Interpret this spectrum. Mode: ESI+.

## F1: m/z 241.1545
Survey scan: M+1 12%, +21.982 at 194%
70.0651 73 <C4H8N+ (loss of C8H13NO3)>
72.0809 100 <C4H10N+ (loss of C8H11NO3)>
82.0653 43 <C5H8N+ (loss of C7H13NO3)>
86.0963 39 <C5H12N+ (loss of C7H9NO3)>
149.1950 27
157.9531 28
Which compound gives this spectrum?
Ion C12H21N2O3+, likely [M+H]+ of C12H20N2O3; structure open. Retention 19.0 min. CE 50.

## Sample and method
Sample origin: Escherichia coli
Acquired on: Thermo Orbitrap Exploris 240
Strain: clinical isolate
Treatment: untreated growth control
Material: culture supernatant
Time: 2 h
Sample: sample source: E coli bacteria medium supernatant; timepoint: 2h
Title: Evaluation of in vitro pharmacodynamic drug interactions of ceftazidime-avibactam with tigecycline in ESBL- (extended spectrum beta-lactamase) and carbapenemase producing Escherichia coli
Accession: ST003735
